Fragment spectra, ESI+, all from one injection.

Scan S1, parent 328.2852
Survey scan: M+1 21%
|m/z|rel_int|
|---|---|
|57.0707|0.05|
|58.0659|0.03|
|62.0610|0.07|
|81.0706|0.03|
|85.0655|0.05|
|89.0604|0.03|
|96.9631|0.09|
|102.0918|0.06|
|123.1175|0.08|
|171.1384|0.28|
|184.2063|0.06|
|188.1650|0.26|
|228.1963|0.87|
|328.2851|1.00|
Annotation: C19H38NO3+; most likely C19H37NO3 as [M+H]+. No structure assigned. Confidence 0.73. Retention 58 s. Collision energy 27.5.
Peak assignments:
  328.2851: C19H38NO3+ precursor
  228.1963: C13H26NO2+ loss of C6H12O
  188.1650: C10H22NO2+ loss of C9H16O
  184.2063: C12H26N+ loss of C7H12O3
  171.1384: C10H19O2+ loss of C9H19NO
  123.1175: C9H15+
  102.0918: C5H12NO+
  85.0655: C5H9O+
  62.0610: C2H8NO+
  57.0707: C4H9+

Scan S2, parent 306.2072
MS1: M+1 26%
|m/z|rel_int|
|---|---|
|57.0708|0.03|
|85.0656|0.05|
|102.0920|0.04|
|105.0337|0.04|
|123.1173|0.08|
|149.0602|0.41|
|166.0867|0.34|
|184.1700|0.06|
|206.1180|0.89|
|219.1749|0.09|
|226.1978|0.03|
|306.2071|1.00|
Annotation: C18H28NO3+; most likely C18H27NO3 as [M+H]+. No structure assigned. Confidence 0.99. Retention 52 s. Collision energy 27.5.
Ranked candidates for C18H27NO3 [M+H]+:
  CC1(C)CC(O)CC(C)(C)N1CCOC(=O)c1ccccc1 (in silico) 0.22
  not listed 0.78
Peak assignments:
  306.2071: C18H28NO3+ precursor
  219.1749: C15H23O+ loss of C3H5NO2
  206.1180: C12H16NO2+ loss of C6H12O
  184.1700: C11H22NO+ loss of C7H6O2
  166.0867: C9H12NO2+ loss of C9H16O
  149.0602: C9H9O2+ loss of C9H19NO
  123.1173: C9H15+ loss of C9H13NO3
  105.0337: C7H5O+
  102.0920: C5H12NO+
  85.0656: C5H9O+

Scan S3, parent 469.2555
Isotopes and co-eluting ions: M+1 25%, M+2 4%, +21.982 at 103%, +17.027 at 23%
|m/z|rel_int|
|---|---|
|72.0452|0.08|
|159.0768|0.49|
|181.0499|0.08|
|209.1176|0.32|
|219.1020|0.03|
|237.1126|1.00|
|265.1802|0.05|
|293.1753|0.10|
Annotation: Formula only (level 4): C23H36N2O8, [M+H]+. Retention 59 s. Collision energy 27.5.
Peak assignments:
  293.1753: C17H25O4+ loss of C6H12N2O4
  265.1802: C16H25O3+
  237.1126: C13H17O4+
  209.1176: C12H17O3+
  181.0499: C9H9O4+
  159.0768: C6H11N2O3+
  72.0452: C3H6NO+

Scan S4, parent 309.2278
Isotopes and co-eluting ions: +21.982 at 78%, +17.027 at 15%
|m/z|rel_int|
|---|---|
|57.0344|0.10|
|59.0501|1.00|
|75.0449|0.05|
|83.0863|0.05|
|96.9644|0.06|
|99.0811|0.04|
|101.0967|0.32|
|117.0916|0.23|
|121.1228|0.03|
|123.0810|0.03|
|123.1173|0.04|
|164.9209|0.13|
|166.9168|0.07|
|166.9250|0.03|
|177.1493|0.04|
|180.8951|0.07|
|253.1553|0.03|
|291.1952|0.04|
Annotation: C15H33O6+; most likely C15H32O6 as [M+H]+. No structure assigned. Class: Organooxygen compounds. Confidence 0.96. Retention 55 s. Collision energy 27.5.
Peak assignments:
  177.1493: C9H21O3+ loss of C6H12O3
  117.0916: C6H13O2+ loss of C9H20O4
  101.0967: C6H13O+
  83.0863: C6H11+
  75.0449: C3H7O2+
  59.0501: C3H7O+
  57.0344: C3H5O+

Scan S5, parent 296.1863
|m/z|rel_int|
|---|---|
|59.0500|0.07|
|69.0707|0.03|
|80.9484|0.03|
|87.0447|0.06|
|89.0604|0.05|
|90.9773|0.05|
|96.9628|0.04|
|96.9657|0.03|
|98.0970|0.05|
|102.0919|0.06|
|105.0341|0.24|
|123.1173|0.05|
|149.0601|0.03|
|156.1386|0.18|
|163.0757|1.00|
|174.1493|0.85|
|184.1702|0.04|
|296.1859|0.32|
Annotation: Ion formula C16H26NO4+; adduct and structure open. Confidence 0.99. Retention 55 s. Collision energy 27.5.
Peak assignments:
  296.1859: C16H26NO4+ precursor
  174.1493: C9H20NO2+ loss of C7H6O2
  163.0757: C10H11O2+ loss of C6H15NO2
  156.1386: C9H18NO+ loss of C7H8O3
  123.1173: C9H15+ loss of C7H11NO4
  105.0341: C7H5O+ loss of C9H21NO3
  102.0919: C5H12NO+ loss of C11H14O3
  98.0970: C6H12N+ loss of C10H14O4
  87.0447: C4H7O2+
  59.0500: C3H7O+

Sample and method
Species: Homo sapiens
MS platform: Thermo Q Exactive Orbitrap
Extract: acetonitrile phase (polar lipids)
Material: adipose tissue
Clinical group: healthy
Run details: extraction phase: ACN; sample source: Gluteal WAT; chromatography: Reversed phase; Thermo Accucore C18 (150 x 2.1mm,2.6um)
Project: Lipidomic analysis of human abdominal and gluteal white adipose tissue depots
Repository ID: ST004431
